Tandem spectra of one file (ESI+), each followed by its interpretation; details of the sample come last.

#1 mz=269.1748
57.0700 348 <C4H9+>, 69.0698 537 <C5H9+>, 81.0698 648 <C6H9+ loss of C9H16O4>, 93.0699 632 <C7H9+ loss of C8H16O4>, 95.0854 774 <C7H11+ loss of C8H14O4>, 97.0647 401 <C6H9O+ loss of C9H16O3>, 107.0854 527 <C8H11+ loss of C7H14O4>, 109.1009 733 <C8H13+ loss of C7H12O4>, 119.0852 336 <C9H11+ loss of C6H14O4>, 121.1008 646, 123.0801 999, 123.1164 528, 165.0905 561 <C10H13O2+ loss of C5H12O2>, 251.2007 792
Call: Composition C15H25O4+; not identified further. Confidence 1.00. Observed at 211 s. CE 32.

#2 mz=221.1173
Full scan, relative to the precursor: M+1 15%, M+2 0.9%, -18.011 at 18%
55.0180 35 <C3H3O+ loss of C10H14O2>, 57.0700 137 <C4H9+ loss of C9H8O3>, 71.0491 28 <C4H7O+ loss of C9H10O2>, 123.0802 55, 133.1008 57 <C10H13+ loss of C3H4O3>, 137.0593 146 <C8H9O2+ loss of C5H8O>, 161.0958 682 <C11H13O+ loss of C2H4O2>, 161.1307 31, 165.0543 580 <C9H9O3+ loss of C4H8>, 175.1114 159 <C12H15O+ loss of CH2O2>, 179.1063 497 <C11H15O2+ loss of C2H2O>, 193.1220 41 <C12H17O2+ loss of CO>, 203.1061 194 <C13H15O2+ loss of H2O>, 221.1170 999 <C13H17O3+ (precursor)>
Call: Composition C13H17O3+; not identified further. Confidence 1.00. Observed at 207 s. CE 32.

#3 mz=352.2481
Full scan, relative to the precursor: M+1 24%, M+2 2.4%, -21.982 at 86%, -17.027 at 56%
55.0544 427 <C4H7+>, 67.0542 380 <C5H7+>, 81.0698 361 <C6H9+>, 83.0490 394 <C5H7O+>, 95.0490 358 <C6H7O+>, 95.0854 788 <C7H11+>, 97.0647 406 <C6H9O+>, 107.0854 351 <C8H11+>, 109.1010 571 <C8H13+>, 113.0596 999 <C6H9O2+>, 123.0801 500, 137.0958 552 <C9H13O+>, 181.1220 396 <C11H17O2+ loss of C9H17NO2>, 191.1427 412 <C13H19O+ loss of C7H15NO3>
Call: Ion C20H34NO4+, likely [M+NH4]+ of C20H30O4; structure open. Confidence 0.98. Observed at 210 s. CE 32.

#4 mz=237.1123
57.0700 257 <C4H9+ loss of C9H8O4>, 111.0439 278 <C6H7O2+ loss of C7H10O2>, 116.9677 324, 121.1011 137, 123.0802 163, 153.0543 238 <C8H9O3+ loss of C5H8O>, 179.1061 269 <C11H15O2+ loss of C2H2O2>, 181.0490 539 <C9H9O4+ loss of C4H8>, 191.1062 222 <C12H15O2+ loss of CH2O2>, 195.0357 179, 195.1011 155 <C11H15O3+ loss of C2H2O>, 209.1168 846 <C12H17O3+ loss of CO>, 219.1016 175 <C13H15O3+ loss of H2O>, 237.1114 999 <C13H17O4+ (precursor)>
Call: Composition C13H17O4+; not identified further. Confidence 0.99. Observed at 217 s. CE 32.
Candidates for C13H16O4 [M+H]+, with the chance of each: CC1(C)CC(=O)C2=C(C1)OC1OC(=O)CC21C (11%); CC1(C)CC(=O)C2=C(C1)OC1(CCC(=O)O1)C2 (6%); something else (83%)

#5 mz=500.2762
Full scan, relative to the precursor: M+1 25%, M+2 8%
67.0542 130 <C5H7+>, 79.0542 115 <C6H7+>, 81.0698 108 <C6H9+>, 91.0541 124 <C7H7+>, 93.0698 121 <C7H9+>, 95.0854 128 <C7H11+>, 97.0647 68 <C6H9O+>, 105.0698 73 <C8H9+>, 107.0854 76 <C8H11+>, 109.1011 73 <C8H13+>, 119.0853 79 <C9H11+>, 131.0853 74 <C10H11+>, 359.2576 999 <C23H35O3+ loss of C2H8NO4P>, 500.2742 76 <C25H43NO7P+ (precursor)>
Call: LPE 20:5, C25H42NO7P, [M+H]+; lysophosphatidylethanolamine by its class-specific fragments. Observed at 202 s. CE 32.

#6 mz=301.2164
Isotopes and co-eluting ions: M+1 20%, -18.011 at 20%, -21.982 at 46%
81.0697 104 <C6H9+>, 95.0854 157 <C7H11+>, 97.0646 210 <C6H9O+>, 107.0853 111 <C8H11+ loss of C12H18O2>, 109.1010 147 <C8H13+ loss of C12H16O2>, 119.0856 104 <C9H11+ loss of C11H18O2>, 121.1011 96, 123.0802 99, 133.1009 96 <C10H13+ loss of C10H16O2>, 145.1011 96 <C11H13+ loss of C9H16O2>, 185.1320 127 <C14H17+ loss of C6H12O2>, 197.1324 111 <C15H17+ loss of C5H12O2>, 283.2059 137 <C20H27O+ loss of H2O>, 301.2161 999 <C20H29O2+ (precursor)>
Call: Composition C20H29O2+; not identified further. Confidence 1.00. Observed at 215 s. CE 32.

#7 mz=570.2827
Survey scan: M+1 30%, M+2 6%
67.0541 146, 79.0541 116, 81.0698 89, 88.0392 40, 91.0541 115 <C7H7+>, 93.0697 105 <C7H9+>, 95.0853 68 <C7H11+>, 105.0698 66 <C8H9+>, 107.0854 50 <C8H11+>, 117.0695 42 <C9H9+>, 119.0853 58 <C9H11+>, 131.0853 52 <C10H11+>, 385.2729 999, 386.2761 42
Call: C28H44NO9P, [M+H]+: LPS 22:6 or an isomer (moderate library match). The chain is known only by its carbons and double bonds. Class: lysophosphatidylserine. Observed at 196 s. CE 32.

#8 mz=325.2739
69.0698 202 <C5H9+>, 81.0698 118 <C6H9+>, 83.0854 140 <C6H11+>, 95.0854 219 <C7H11+>, 97.0647 158 <C6H9O+>, 97.1011 126 <C7H13+>, 107.0854 97 <C8H11+>, 109.1010 368 <C8H13+>, 121.1010 142, 123.0802 188, 123.1166 184, 149.1322 93 <C11H17+ loss of C9H20O3>, 267.1587 90, 307.2628 999 <C20H35O2+ loss of H2O>
Call: Composition C20H37O3+; not identified further. Confidence 1.00. Observed at 216 s. CE 32.

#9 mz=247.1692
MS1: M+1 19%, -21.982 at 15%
69.0697 40 <C5H9+ loss of C11H14O2>, 95.0490 25 <C6H7O+ loss of C10H16O>, 95.0855 25 <C7H11+ loss of C9H12O2>, 107.0855 30 <C8H11+ loss of C8H12O2>, 109.0645 24 <C7H9O+ loss of C9H14O>, 109.1010 23 <C8H13+ loss of C8H10O2>, 121.1011 28, 145.1008 28 <C11H13+ loss of C5H10O2>, 159.0805 28 <C11H11O+ loss of C5H12O>, 161.1321 35 <C12H17+ loss of C4H6O2>, 177.0904 40 <C11H13O2+ loss of C5H10>, 187.1477 30 <C14H19+ loss of C2H4O2>, 205.1579 39 <C14H21O+ loss of C2H2O>, 247.1689 999 <C16H23O2+ (precursor)>
Call: Composition C16H23O2+; not identified further. Confidence 0.99. Observed at 201 s. CE 32.

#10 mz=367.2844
69.0698 385 <C5H9+>, 83.0854 208 <C6H11+>, 95.0853 329 <C7H11+>, 109.1010 639 <C8H13+>, 121.1009 367, 123.0802 360, 123.1165 244, 137.0957 548 <C9H13O+>, 155.1066 197 <C9H15O2+>, 303.2679 330 <C21H35O+ loss of CH2O2 + H2O>, 321.2786 421 <C21H37O2+ loss of CH2O2>, 331.2628 853 <C22H35O2+ loss of 2 H2O>, 349.2733 999 <C22H37O3+ loss of H2O>, 367.2849 996 <C22H39O4+ (precursor)>
Call: Composition C22H39O4+; not identified further. Confidence 0.98. Observed at 217 s. CE 32.

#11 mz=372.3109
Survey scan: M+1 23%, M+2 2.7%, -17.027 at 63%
69.0698 221 <C5H9+>, 81.0698 111 <C6H9+>, 83.0855 176 <C6H11+>, 95.0854 268 <C7H11+>, 109.1010 769 <C8H13+>, 123.1166 235, 137.1321 113 <C10H17+>, 149.1323 103 <C11H17+>, 151.1479 328 <C11H19+>, 269.2668 158, 291.2681 162 <C20H35O+ loss of CH7NO3>, 309.2788 216 <C20H37O2+ loss of CH5NO2>, 337.2735 327 <C21H37O3+ loss of H2O + NH3>, 355.2839 999 <C21H39O4+ loss of NH3>
Call: Ion C21H42NO4+, likely [M+NH4]+ of C21H38O4; structure open. Confidence 0.97. Observed at 215 s. CE 32.

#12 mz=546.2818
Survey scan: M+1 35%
67.0541 137 <C5H7+>, 69.0698 75 <C5H9+>, 79.0541 111 <C6H7+>, 81.0697 133 <C6H9+>, 91.0540 110 <C7H7+>, 93.0698 118 <C7H9+>, 95.0854 150 <C7H11+>, 97.0647 107 <C6H9O+>, 105.0698 81 <C8H9+>, 107.0853 72 <C8H11+>, 119.0853 118 <C9H11+>, 121.1011 81, 123.0801 76, 361.2732 999 <C23H37O3+ loss of C3H8NO6P>
Call: Composition C26H45NO9P+; not identified further. Class: Glycerophospholipids. Confidence 0.99. Observed at 206 s. CE 32.

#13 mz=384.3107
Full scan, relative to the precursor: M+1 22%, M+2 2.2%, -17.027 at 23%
69.0696 37, 71.0490 58 <C4H7O+>, 81.0698 32, 95.0854 47 <C7H11+>, 97.0648 43 <C6H9O+>, 99.0439 999 <C5H7O2+>, 109.1010 49 <C8H13+>, 117.0543 23, 121.1009 31, 123.0801 42, 123.1167 26, 325.2365 28, 367.2895 33, 384.3089 713 <C22H42NO4+ (precursor)>
Call: Composition C22H42NO4+; not identified further. Confidence 0.94. Observed at 210 s. CE 32.

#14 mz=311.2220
69.0698 699 <C5H9+>, 81.0698 436 <C6H9+>, 83.0854 376 <C6H11+>, 95.0854 741 <C7H11+>, 97.0647 522 <C6H9O+>, 107.0854 340 <C8H11+>, 109.1011 999 <C8H13+>, 121.1010 425, 123.0803 803, 123.1165 480, 125.0958 581 <C8H13O+ loss of C10H18O3>, 275.1996 318 <C18H27O2+ loss of 2 H2O>, 293.2102 622 <C18H29O3+ loss of H2O>, 293.2472 582
Call: Composition C18H31O4+; not identified further. Confidence 0.99. Observed at 199 s. CE 32.

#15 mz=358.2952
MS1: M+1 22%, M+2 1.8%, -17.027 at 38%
67.0542 179 <C5H7+>, 69.0698 788 <C5H9+>, 81.0698 231 <C6H9+>, 83.0854 427 <C6H11+>, 95.0854 541 <C7H11+>, 97.0646 181 <C6H9O+>, 101.0596 321 <C5H9O2+>, 109.1011 999 <C8H13+>, 123.0802 232, 123.1167 303, 141.0907 378 <C8H13O2+>, 149.1326 210 <C11H17+>, 165.1635 420 <C12H21+ loss of C8H19NO4>, 341.2682 420 <C20H37O4+ loss of NH3>
Call: Composition C20H40NO4+; not identified further. Confidence 1.00. Observed at 215 s. CE 32.

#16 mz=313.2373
57.0700 328 <C4H9+>, 69.0698 999 <C5H9+>, 81.0698 326 <C6H9+>, 83.0854 667 <C6H11+>, 91.0541 446 <C7H7+>, 95.0854 610 <C7H11+>, 109.1010 772 <C8H13+>, 121.1007 332, 123.0800 387, 123.1165 378, 137.0958 453 <C9H13O+ loss of C9H20O3>, 155.1064 463 <C9H15O2+ loss of C9H18O2>, 235.2054 502 <C16H27O+ loss of C2H6O3>, 295.2254 432 <C18H31O3+ loss of H2O>
Call: Composition C18H33O4+; not identified further. Confidence 0.98. Observed at 208 s. CE 32.

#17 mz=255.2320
69.0698 687 <C5H9+ loss of C11H22O2>, 95.0854 720 <C7H11+ loss of C9H20O2>, 97.0647 409 <C6H9O+ loss of C10H22O>, 107.0853 333 <C8H11+ loss of C8H20O2>, 109.1010 999 <C8H13+ loss of C8H18O2>, 111.0440 357, 121.1010 440, 123.0802 425, 123.1166 505, 135.1164 348 <C10H15+ loss of C6H16O2>, 149.1323 312, 195.1375 391, 219.2106 359 <C16H27+ loss of 2 H2O>, 255.2315 401 <C16H31O2+ (precursor)>
Call: Composition C16H31O2+; not identified further. Confidence 1.00. Observed at 204 s. CE 32.

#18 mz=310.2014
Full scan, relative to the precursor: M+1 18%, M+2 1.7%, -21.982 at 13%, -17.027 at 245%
57.0700 45 <C4H9+>, 107.0853 25, 109.1010 35, 149.1324 26, 191.1062 33, 219.1008 27, 237.1118 139 <C13H17O4+ loss of C4H11N>, 251.1274 41 <C14H19O4+ loss of C3H9N>, 293.1743 999 <C17H25O4+ loss of NH3>
Call: Ion C17H28NO4+, likely [M+NH4]+ of C17H24O4; structure open. Confidence 0.96. Observed at 214 s. CE 32.

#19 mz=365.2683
69.0699 152 <C5H9+>, 81.0699 93 <C6H9+>, 95.0855 190 <C7H11+>, 107.0852 114 <C8H11+>, 109.1009 302 <C8H13+>, 121.1009 186, 123.0801 221, 123.1163 167, 137.0959 241 <C9H13O+>, 151.1115 120 <C10H15O+>, 319.2625 134 <C21H35O2+ loss of CH2O2>, 329.2477 146 <C22H33O2+ loss of 2 H2O>, 347.2574 717 <C22H35O3+ loss of H2O>, 365.2690 999 <C22H37O4+ (precursor)>
Call: Composition C22H37O4+; not identified further. Confidence 0.99. Observed at 203 s. CE 32.

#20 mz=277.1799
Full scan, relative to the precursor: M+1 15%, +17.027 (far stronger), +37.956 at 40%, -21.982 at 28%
57.0700 480 <C4H9+>, 109.1012 32, 123.0801 40, 133.1009 29, 137.0594 60 <C8H9O2+ loss of C9H16O>, 161.0958 548 <C11H13O+ loss of C6H12O2>, 163.0750 39, 165.0543 275 <C9H9O3+ loss of C8H16>, 175.1113 122 <C12H15O+ loss of C5H10O2>, 179.1063 210 <C11H15O2+ loss of C6H10O>, 203.1061 437 <C13H15O2+ loss of C4H10O>, 219.1377 84 <C14H19O2+ loss of C3H6O>, 221.1170 999 <C13H17O3+ loss of C4H8>, 277.1798 93 <C17H25O3+ (precursor)>
Call: Composition C17H25O3+; not identified further. Confidence 1.00. Observed at 201 s. CE 32.

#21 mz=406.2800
59.0493 376 <C3H7O+>, 95.0853 689 <C7H11+>, 97.0647 999 <C6H9O+>, 99.0439 809 <C5H7O2+>, 99.0800 490 <C6H11O+>, 101.0596 718 <C5H9O2+>, 109.0646 466 <C7H9O+>, 109.1012 381 <C8H13+>, 111.0804 380 <C7H11O+>, 113.0594 456 <C6H9O2+>, 115.0751 403 <C6H11O2+>, 121.1010 504, 123.0802 772, 169.0860 772 <C9H13O3+>
Call: Ion C20H40NO7+, likely [M+NH4]+ of C20H36O7; structure open. Confidence 0.97. Observed at 191 s. CE 32.

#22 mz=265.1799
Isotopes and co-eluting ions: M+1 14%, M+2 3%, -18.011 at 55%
69.0698 143 <C5H9+ loss of C11H16O3>, 73.0647 366 <C4H9O+ loss of C12H16O2>, 95.0853 149 <C7H11+ loss of C9H14O3>, 101.0596 673 <C5H9O2+ loss of C11H16O>, 107.0852 136 <C8H11+ loss of C8H14O3>, 109.1009 208 <C8H13+ loss of C8H12O3>, 119.0853 122 <C9H11+ loss of C7H14O3>, 121.1011 160, 123.0803 157, 149.1322 187 <C11H17+ loss of C5H8O3>, 191.1422 141 <C13H19O+ loss of C3H6O2>, 221.1536 127 <C14H21O2+ loss of C2H4O>, 233.1530 205 <C15H21O2+ loss of CH4O>, 265.1801 999 <C16H25O3+ (precursor)>
Call: Composition C16H25O3+; not identified further. Confidence 0.97. Observed at 207 s. CE 32.

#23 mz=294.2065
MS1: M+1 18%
57.0700 188 <C4H9+>, 161.0958 282 <C11H13O+ loss of C6H15NO2>, 165.0542 118 <C9H9O3+ loss of C8H19N>, 175.1111 60 <C12H15O+ loss of C5H13NO2>, 179.1063 96 <C11H15O2+ loss of C6H13NO>, 203.1060 306, 221.1170 999 <C13H17O3+ loss of C4H11N>, 277.1797 102 <C17H25O3+ loss of NH3>, 294.2064 74 <C17H28NO3+ (precursor)>
Call: Composition C17H28NO3+; not identified further. Class: Benzene and substituted derivatives. Confidence 1.00. Observed at 207 s. CE 32.

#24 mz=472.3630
69.0699 538 <C5H9+>, 81.0698 308 <C6H9+>, 83.0853 350 <C6H11+>, 95.0854 795 <C7H11+>, 97.0647 546 <C6H9O+>, 99.0437 421 <C5H7O2+>, 107.0853 319 <C8H11+>, 109.1010 999 <C8H13+>, 113.0594 283 <C6H9O2+>, 121.1010 461, 123.0802 738, 123.1166 459, 137.0956 375 <C9H13O+>, 213.0413 323
Call: Ion C26H50NO6+, likely [M+NH4]+ of C26H46O6; structure open. Confidence 0.91. Observed at 218 s. CE 32.

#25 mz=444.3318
69.0698 594 <C5H9+>, 81.0698 455 <C6H9+>, 83.0854 606 <C6H11+>, 95.0854 757 <C7H11+>, 97.0647 863 <C6H9O+>, 99.0439 497 <C5H7O2+>, 107.0856 439 <C8H11+>, 109.1010 999 <C8H13+>, 113.0596 475 <C6H9O2+>, 121.1007 580, 123.0801 907, 123.1167 534, 137.0955 430 <C9H13O+>, 426.3717 546
Call: Ion C24H46NO6+, likely [M+NH4]+ of C24H42O6; structure open. Confidence 0.92. Observed at 206 s. CE 32.

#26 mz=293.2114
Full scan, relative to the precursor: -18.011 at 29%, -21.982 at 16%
57.0700 253 <C4H9+>, 69.0699 179 <C5H9+>, 81.0699 212 <C6H9+>, 95.0856 212 <C7H11+ loss of C11H18O3>, 107.0855 179 <C8H11+ loss of C10H18O3>, 109.1010 264 <C8H13+ loss of C10H16O3>, 123.0802 403, 125.0959 229 <C8H13O+ loss of C10H16O2>, 161.0958 289 <C11H13O+ loss of C7H16O2>, 203.1061 253, 219.1742 384 <C15H23O+ loss of C3H6O2>, 221.1171 999 <C13H17O3+ loss of C5H12>, 275.2002 384 <C18H27O2+ loss of H2O>, 293.2103 709 <C18H29O3+ (precursor)>
Call: Composition C18H29O3+; not identified further. Confidence 1.00. Observed at 199 s. CE 32.

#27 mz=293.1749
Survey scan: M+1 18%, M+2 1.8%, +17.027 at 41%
57.0700 107 <C4H9+>, 107.0852 33 <C8H11+ loss of C9H14O4>, 111.0439 48 <C6H7O2+ loss of C11H18O2>, 123.0802 24, 153.0544 44 <C8H9O3+ loss of C9H16O>, 163.1119 23 <C11H15O+ loss of C6H10O3>, 181.0493 92 <C9H9O4+ loss of C8H16>, 191.1061 58 <C12H15O2+ loss of C5H10O2>, 195.1013 27 <C11H15O3+ loss of C6H10O>, 209.1168 119 <C12H17O3+ loss of C5H8O>, 219.1014 42 <C13H15O3+ loss of C4H10O>, 237.1118 539 <C13H17O4+ loss of C4H8>, 251.1278 38 <C14H19O4+ loss of C3H6>, 293.1744 999 <C17H25O4+ (precursor)>
Call: Composition C17H25O4+; not identified further. Confidence 0.99. Observed at 214 s. CE 32.

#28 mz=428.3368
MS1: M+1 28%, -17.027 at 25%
69.0698 432 <C5H9+>, 81.0698 354 <C6H9+>, 83.0854 363 <C6H11+>, 95.0853 592 <C7H11+>, 97.0646 367 <C6H9O+>, 99.0439 556 <C5H7O2+>, 107.0851 322 <C8H11+>, 109.1011 999 <C8H13+>, 121.1011 403, 123.0802 920, 123.1164 619, 375.2892 828 <C24H39O3+ loss of 2 H2O + NH3>, 393.3006 954 <C24H41O4+ loss of H2O + NH3>, 411.3152 703
Call: Ion C24H46NO5+, likely [M+NH4]+ of C24H42O5; structure open. Confidence 0.97. Observed at 211 s. CE 32.

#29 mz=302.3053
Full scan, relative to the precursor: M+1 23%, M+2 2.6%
57.0700 28 <C4H9+>, 70.0651 42, 71.0855 17 <C5H11+>, 88.0756 79, 97.0646 25 <C6H9O+>, 99.0439 32, 102.0913 21, 106.0861 35, 113.0597 14, 123.0801 15, 267.1583 14, 284.2945 36 <C18H38NO+ loss of H2O>, 285.1693 14, 302.3050 999 <C18H40NO2+ (precursor)>
Call: Composition C18H40NO2+; not identified further. Confidence 1.00. Observed at 203 s. CE 32.

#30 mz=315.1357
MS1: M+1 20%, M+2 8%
81.0698 71 <C6H9+>, 95.0855 111 <C7H11+>, 97.0647 112 <C6H9O+>, 109.0649 75 <C7H9O+>, 109.1011 118 <C8H13+>, 121.1011 65, 123.0804 71, 169.0854 64 <C9H13O3+ loss of C8H11K>, 196.1399 67, 213.2048 64, 256.1623 96, 279.2306 76, 298.2457 78, 315.1355 999 <C17H24KO3+ (precursor)>
Call: Composition C17H24KO3+; not identified further. Another ion of the same compound would help confirm this. Confidence 0.96. Observed at 202 s. CE 32.

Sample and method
Organism: Mus musculus
Acquired on: Thermo Q Exactive HF hybrid Orbitrap
Sample: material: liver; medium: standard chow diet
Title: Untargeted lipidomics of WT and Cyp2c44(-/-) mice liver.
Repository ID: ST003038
